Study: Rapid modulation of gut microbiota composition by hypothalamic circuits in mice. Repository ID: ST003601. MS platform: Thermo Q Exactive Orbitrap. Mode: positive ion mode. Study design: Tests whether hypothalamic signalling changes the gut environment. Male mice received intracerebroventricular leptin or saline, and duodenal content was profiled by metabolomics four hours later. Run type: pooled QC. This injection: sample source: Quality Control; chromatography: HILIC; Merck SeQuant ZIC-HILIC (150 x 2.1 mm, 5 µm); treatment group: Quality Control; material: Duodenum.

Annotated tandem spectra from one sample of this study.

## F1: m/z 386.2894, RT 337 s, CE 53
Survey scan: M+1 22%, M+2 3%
386.290 100 C21H40NO5+ (precursor)
366.146 2
340.157 3
183.175 3 C12H23O+
144.102 3 C7H14NO2+
142.085 2
129.161 2
123.117 3 C9H15+
109.101 24 C8H13+
97.101 4 C7H13+
95.086 57 C7H11+
93.070 3 C7H9+
92.003 10
85.029 13 C4H5O2+
84.081 7 C5H10N+
83.102 2
83.086 12 C6H11+
81.070 27 C6H9+
79.054 9 C6H7+
69.070 6 C5H9+
67.054 51 C5H7+
65.039 3 C5H5+
60.081 10 C3H10N+
58.065 2 C3H8N+
55.055 28 C4H7+
53.039 3 C4H5+
53.003 3 C3HO+
Call: The ion is C21H40NO5+.

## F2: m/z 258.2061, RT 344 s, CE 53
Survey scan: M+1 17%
258.207 100 C14H28NO3+ (precursor)
240.196 44 C14H26NO2+ (H2O lost)
222.185 21 C14H24NO+ (2 H2O lost)
105.070 2
95.086 7 C7H11+ (C7H17NO3 lost)
92.116 2
91.055 4 C7H7+ (C7H21NO3 lost)
81.070 16 C6H9+ (C8H19NO3 lost)
79.054 8 C6H7+ (C8H21NO3 lost)
70.065 20 C4H8N+ (C10H20O3 lost)
69.070 5 C5H9+ (C9H19NO3 lost)
67.054 11 C5H7+ (C9H21NO3 lost)
58.065 5 C3H8N+
55.055 13 C4H7+
Call: Ion C14H28NO3+, likely [M+H]+ of C14H27NO3; structure open.
Ranked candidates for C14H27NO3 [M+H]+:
- CC1NC(CCCCCCCC(=O)O)CCC1O: 0.46
- none of these: 0.54

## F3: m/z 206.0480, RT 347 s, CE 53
206.048 25 C7H12NO4S+ (precursor)
189.021 9 C7H9O4S+ (NH3 lost)
148.043 59 C5H10NO2S+ (C2H2O2 lost)
142.032 70 C6H8NOS+ (CH2O2 + H2O lost)
132.011 20 C4H6NO2S+ (C3H6O2 lost)
131.016 10 C5H7O2S+ (C2H5NO2 lost)
114.037 13 C5H8NS+ (C2H4O4 lost)
92.005 9
92.000 10
86.990 11 C3H3OS+ (C4H9NO3 lost)
86.006 40 C3H4NS+ (C4H8O4 lost)
85.011 21 C4H5S+ (C3H7NO4 lost)
84.044 24 C4H6NO+ (C3H6O3S lost)
80.049 25 C5H6N+ (C2H6O4S lost)
59.049 36 C3H7O+ (C4H5NO3S lost)
58.995 100 C2H3S+ (C5H9NO4 lost)
58.066 15 C3H8N+ (C4H4O4S lost)
Call: Ion C7H12NO4S+, likely [M+H]+ of C7H11NO4S; structure open. Class: Carboxylic acids and derivatives.
Ranked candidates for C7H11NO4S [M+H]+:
- CC(C(=O)O)C1NC(C(=O)O)CS1 (in silico): 0.12
- none of these: 0.88

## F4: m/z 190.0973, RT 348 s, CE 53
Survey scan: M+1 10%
190.098 13 C10H12N3O+ (precursor)
162.103 100 C9H12N3+ (CO lost)
162.055 62
118.999 6
116.050 16 C8H6N+ (C2H6N2O lost)
103.958 5
95.060 96 C5H7N2+ (C5H5NO lost)
92.002 27
89.039 29 C7H5+ (C3H7N3O lost)
83.060 6 C4H7N2+ (C6H5NO lost)
80.050 9 C5H6N+ (C5H6N2O lost)
75.008 5
68.050 37 C4H6N+ (C6H6N2O lost)
Call: The ion is C10H12N3O+.
Ranked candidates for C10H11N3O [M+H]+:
- O=Cc1cccn1CCc1cnc[nH]1 (in silico): 0.14
- O=Cc1ccn(CCc2cnc[nH]2)c1 (in silico): 0.04
- none of these: 0.82

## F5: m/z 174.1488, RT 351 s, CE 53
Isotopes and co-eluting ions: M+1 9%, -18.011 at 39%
174.149 37 C9H20NO2+ (precursor)
139.112 27 C9H15O+ (H2O + NH3 lost)
132.876 14
132.081 17
121.101 62 C9H13+ (2 H2O + NH3 lost)
116.107 50 C6H14NO+ (C3H6O lost)
100.076 74 C5H10NO+ (C4H10O lost)
98.096 37 C6H12N+ (C3H8O2 lost)
92.002 27
59.049 61 C3H7O+ (C6H13NO lost)
58.065 100 C3H8N+ (C6H12O2 lost)
Call: The ion is C9H20NO2+.

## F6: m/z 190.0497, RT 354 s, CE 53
190.050 36 C10H8NO3+ (precursor)
162.102 44
162.055 100 C9H8NO2+ (CO lost)
116.050 39 C8H6N+ (C2H2O3 lost)
107.953 6
95.061 53
89.039 30 C7H5+ (C3H3NO3 lost)
68.050 18
Call: Ion C10H8NO3+, likely [M+H]+ of C10H7NO3; structure open.
Ranked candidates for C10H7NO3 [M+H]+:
- Kynurenic acid, O=C(O)c1cc(=O)c2ccccc2[nH]1: 0.26
- 8-hydroxy-2-quinolinecarboxylic acid, O=C(O)c1ccc2cccc(O)c2n1: 0.14
- 3-Hydroxyquinoline-2-carboxylic acid, O=C(O)c1nc2ccccc2cc1O: 0.11
- none of these: 0.49

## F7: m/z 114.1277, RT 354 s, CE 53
114.128 100 C7H16N+ (precursor)
104.082 12
92.004 11
86.071 21
72.081 62 C4H10N+ (C3H6 lost)
58.065 13 C3H8N+ (C4H8 lost)
56.058 9
Call: The ion is C7H16N+.

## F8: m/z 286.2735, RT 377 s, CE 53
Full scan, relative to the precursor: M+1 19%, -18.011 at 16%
268.263 100 C17H34NO+ (H2O lost)
174.131 6
107.085 6 C8H11+ (C9H25NO2 lost)
95.085 7 C7H11+ (C10H25NO2 lost)
93.069 5 C7H9+ (C10H27NO2 lost)
92.004 15
85.028 89 C4H5O2+
84.081 5 C5H10N+
82.065 6 C5H8N+
81.070 6 C6H9+
80.084 5
79.054 5 C6H7+
69.070 9 C5H9+
67.054 9 C5H7+
57.070 5 C4H9+
57.034 6 C3H5O+
56.050 12 C3H6N+
55.054 12 C4H7+
Call: Ion C17H36NO2+, likely [M+H]+ of C17H35NO2; structure open.
Ranked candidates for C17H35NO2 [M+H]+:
- CCCCCCCCCCCC1CCC(O)C(CO)N1 (in silico): 0.10
- none of these: 0.90
